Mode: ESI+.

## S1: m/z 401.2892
55.0186 <17%>(C3H3O+) 55.0551 <11%>(C4H7+) 57.0707 <70%>(C4H9+) 67.0549 <18%>(C5H7+) 69.0342 <31%>(C4H5O+)
71.0862 <43%>(C5H11+) 81.0341 <41%>(C5H5O+) 81.0704 <29%>(C6H9+) 83.0860 <20%>(C6H11+) 85.1018 <23%>(C6H13+)
95.0859 <41%>(C7H11+) 97.0288 <76%>(C5H5O2+) 99.0444 <76%>(C5H7O2+) 109.0286 <41%>(C6H5O2+) 109.1013 <15%>(C8H13+)
127.0390 <100%>(C6H7O3+) 145.0493 <13%>(C6H9O4+) 239.2365 <45%>(C16H31O+)
Call: Composition C22H41O6+; not identified further. (p = 1.00). CE 27.5.

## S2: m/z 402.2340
55.0550 <9%>(C4H7+) 69.0705 <8%>(C5H9+) 70.0658 <61%>(C4H8N+) 72.0814 <100%>(C4H10N+) 84.0449 <13%>(C4H6NO+)
84.0813 <24%>(C5H10N+) 86.0969 <95%>(C5H12N+) 87.0557 <10%>(C3H7N2O+) 110.0715 <20%>(C5H8N3+) 116.0707 <8%>(C5H10NO2+)
127.0865 <7%>(C6H11N2O+) 129.1022 <16%>(C6H13N2O+) 136.0755 <18%>(C8H10NO+) 141.1021 <9%>(C7H13N2O+) 169.0970 <7%>(C8H13N2O2+)
193.0970 <7%>(C10H13N2O2+) 214.1182 <25%>(C9H16N3O3+) 228.1340 <14%>(C10H18N3O3+)
Call: C17H32N5O6+; most likely C17H31N5O6 as [M+H]+. No structure assigned. (p = 0.94). CE 27.5.

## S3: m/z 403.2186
55.0550 <11%>(C4H7+) 70.0658 <34%>(C4H8N+) 72.0814 <100%>(C4H10N+) 84.0451 <5%>(C4H6NO+) 84.0813 <14%>(C5H10N+)
86.0969 <71%>(C5H12N+) 88.0397 <5%>(C3H6NO2+) 110.0714 <6%>(C5H8N3+) 116.0708 <9%>(C5H10NO2+) 127.0502 <7%>(C5H7N2O2+)
129.1022 <14%>(C6H13N2O+) 132.1018 <13%>(C6H14NO2+) 143.1177 <6%>(C7H15N2O+) 157.0970 <9%>(C7H13N2O2+) 201.1233 <7%>(C9H17N2O3+)
247.1288 <16%>(C10H19N2O5+) 272.1237 <13%>(C11H18N3O5+) 403.2189 <4%>(C17H31N4O7+ precursor)
Call: C17H31N4O7+; most likely C17H30N4O7 as [M+H]+. No structure assigned. Likely class: Polypeptides. (p = 0.97). CE 27.5.
Structure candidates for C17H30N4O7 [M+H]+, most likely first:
  CC(C)CC(NC(=O)C(CC(=O)O)NC(=O)CNC(=O)C(N)C(C)C)C(=O)O (in silico) (11%)
  CCC(C)C(NC(=O)C(CC(=O)O)NC(=O)CNC(=O)C(N)C(C)C)C(=O)O (in silico) (4%)
  other (85%)

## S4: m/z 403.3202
55.0550 <22%>(C4H7+) 57.0706 <7%>(C4H9+) 67.0550 <12%>(C5H7+) 69.0706 <22%>(C5H9+) 79.0548 <6%>(C6H7+)
81.0704 <17%>(C6H9+) 83.0132 <6%>(C4H3O2+) 83.0860 <10%>(C6H11+) 93.0704 <10%>(C7H9+) 95.0859 <12%>(C7H11+)
97.0651 <6%>(C6H9O+) 97.1015 <7%>(C7H13+) 107.0859 <9%>(C8H11+) 121.1013 <6%>(C9H13+) 125.0232 <8%>(C6H5O3+)
141.0545 <7%>(C7H9O3+) 153.0547 <8%>(C8H9O3+) 403.3203 <100%>(C26H43O3+ precursor)
Call: Composition C26H43O3+; not identified further. (p = 0.97). CE 27.5.

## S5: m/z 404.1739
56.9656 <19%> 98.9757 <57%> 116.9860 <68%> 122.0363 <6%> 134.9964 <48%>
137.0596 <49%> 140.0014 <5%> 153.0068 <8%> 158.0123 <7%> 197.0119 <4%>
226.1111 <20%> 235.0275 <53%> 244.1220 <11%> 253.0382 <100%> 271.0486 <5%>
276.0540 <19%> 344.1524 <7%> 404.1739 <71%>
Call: Unknown. CE 27.5.

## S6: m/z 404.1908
70.0658 <20%> 81.0704 <39%>(C6H9+) 84.0814 <14%> 91.0545 <22%>(C7H7+) 93.0704 <34%>(C7H9+)
99.0444 <46%>(C5H7O2+) 105.0701 <56%>(C8H9+) 107.0857 <26%>(C8H11+) 111.0808 <27%>(C7H11O+) 133.1012 <100%>(C10H13+)
137.0594 <15%>(C8H9O2+) 143.0858 <13%>(C11H11+) 161.0961 <96%>(C11H13O+) 163.1118 <20%>(C11H15O+) 179.1065 <43%>(C11H15O2+)
189.0910 <35%>(C12H13O2+) 207.1013 <26%>(C12H15O3+) 225.1118 <97%>(C12H17O4+)
Call: C18H30NO9+; most likely C18H26O9 as [M+NH4]+. No structure assigned. (p = 0.97). CE 27.5.

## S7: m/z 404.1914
70.0658 <25%> 81.0704 <35%>(C6H9+) 85.0290 <24%>(C4H5O2+) 86.0970 <23%> 91.0547 <22%>(C7H7+)
93.0703 <32%>(C7H9+) 97.0287 <21%>(C5H5O2+) 99.0444 <47%>(C5H7O2+) 105.0702 <53%>(C8H9+) 107.0857 <17%>(C8H11+)
111.0807 <23%>(C7H11O+) 133.1011 <87%>(C10H13+) 161.0960 <90%>(C11H13O+) 163.1115 <16%>(C11H15O+) 179.1064 <40%>(C11H15O2+)
189.0907 <35%>(C12H13O2+) 207.1017 <21%>(C12H15O3+) 225.1119 <100%>(C12H17O4+)
Call: Composition C18H30NO9+; not identified further. (p = 1.00). CE 27.5.

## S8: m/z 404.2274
70.0658 <7%> 79.0548 <27%>(C6H7+) 81.0705 <24%>(C6H9+) 91.0547 <5%>(C7H7+) 93.0703 <7%>(C7H9+)
97.0654 <11%>(C6H9O+) 105.0701 <9%>(C8H9+) 107.0496 <6%>(C7H7O+) 107.0857 <26%>(C8H11+) 119.0855 <10%>(C9H11+)
121.1013 <7%>(C9H13+) 125.0598 <83%>(C7H9O2+) 133.1008 <5%>(C10H13+) 151.0749 <7%>(C9H11O2+) 161.1323 <28%>(C12H17+)
179.1427 <8%>(C12H19O+) 189.1274 <21%>(C13H17O+) 207.1378 <100%>(C13H19O2+)
Call: C19H34NO8+; most likely C19H30O8 as [M+NH4]+. No structure assigned. (p = 0.99). CE 27.5.

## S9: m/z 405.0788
70.0657 <8%> 84.0813 <5%> 86.0969 <4%> 89.0390 <9%>(C7H5+) 91.0545 <3%>
110.0714 <7%> 117.0335 <22%>(C8H5O+) 120.0807 <4%> 129.1016 <3%> 135.0438 <3%>
145.0282 <55%>(C9H5O2+) 149.0595 <9%>(C9H9O2+) 177.0543 <60%>(C10H9O3+) 199.0362 <51%>(C10H8NaO3+) 211.0210 <8%>(C7H8NaO6+)
229.0314 <100%>(C7H10NaO7+) 230.0348 <3%> 405.0787 <10%>(C17H18NaO10+ precursor)
Call: C17H18NaO10+; most likely C17H18O10 as [M+Na]+. No structure assigned. (p = 0.96). CE 27.5.
Structure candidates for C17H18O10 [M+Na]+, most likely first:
  COC(=O)C(O)C1OC(=O)C(O)C1OC(=O)C=Cc1ccc(O)c(OC)c1 (21%)
  COC(=O)C(CC(=O)O)C(OC(=O)C=Cc1ccc(O)c(OC)c1)C(=O)O (in silico) (9%)
  COC(=O)C(OC(=O)C=Cc1ccc(O)c(OC)c1)C(CC(=O)O)C(=O)O (in silico) (3%)
  other (67%)

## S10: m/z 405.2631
67.0549 <77%>(C5H7+) 69.0342 <42%>(C4H5O+) 79.0548 <61%>(C6H7+) 81.0704 <96%>(C6H9+) 91.0546 <76%>(C7H7+)
93.0703 <74%>(C7H9+) 95.0859 <66%>(C7H11+) 105.0701 <72%>(C8H9+) 107.0857 <47%>(C8H11+) 117.0701 <38%>(C9H9+)
119.0856 <57%>(C9H11+) 121.1011 <37%>(C9H13+) 131.0852 <47%>(C10H11+) 133.1010 <37%>(C10H13+) 145.1009 <46%>(C11H13+)
369.2421 <58%>(C24H33O3+) 387.2523 <62%>(C24H35O4+) 405.2636 <100%>(C24H37O5+ precursor)
Call: Composition C24H37O5+; not identified further. (p = 0.99). CE 27.5.

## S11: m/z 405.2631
55.0551 <43%>(C4H7+) 67.0550 <83%>(C5H7+) 69.0342 <42%>(C4H5O+) 79.0548 <62%>(C6H7+) 81.0705 <92%>(C6H9+)
91.0547 <72%>(C7H7+) 93.0704 <77%>(C7H9+) 95.0858 <74%>(C7H11+) 105.0701 <86%>(C8H9+) 107.0859 <47%>(C8H11+)
117.0700 <45%>(C9H9+) 119.0857 <62%>(C9H11+) 131.0854 <64%>(C10H11+) 133.1011 <40%>(C10H13+) 145.1011 <38%>(C11H13+)
369.2423 <58%>(C24H33O3+) 387.2527 <62%>(C24H35O4+) 405.2625 <100%>(C24H37O5+ precursor)
Call: Composition C24H37O5+; not identified further. (p = 0.99). CE 27.5.

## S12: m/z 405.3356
55.0550 <4%>(C4H7+) 57.0707 <2%>(C4H9+) 67.0550 <2%>(C5H7+) 69.0706 <4%>(C5H9+) 79.0547 <1%>(C6H7+)
81.0703 <2%>(C6H9+) 83.0133 <1%>(C4H3O2+) 83.0861 <2%>(C6H11+) 93.0703 <2%>(C7H9+) 95.0860 <2%>(C7H11+)
97.0287 <1%>(C5H5O2+) 97.0651 <1%>(C6H9O+) 97.1016 <1%>(C7H13+) 107.0859 <1%>(C8H11+) 111.0444 <2%>(C6H7O2+)
125.0232 <1%>(C6H5O3+) 139.0388 <1%>(C7H7O3+) 405.3358 <100%>(C26H45O3+ precursor)
Call: Composition C26H45O3+; not identified further. (p = 0.97). CE 27.5.

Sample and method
Organism listed for the study: Polygonatum cyrtonema
MS platform: Q Exactive
Dataset: Reference metabolome of Polygonatum cyrtonema, several tissues, redundant spectra removed
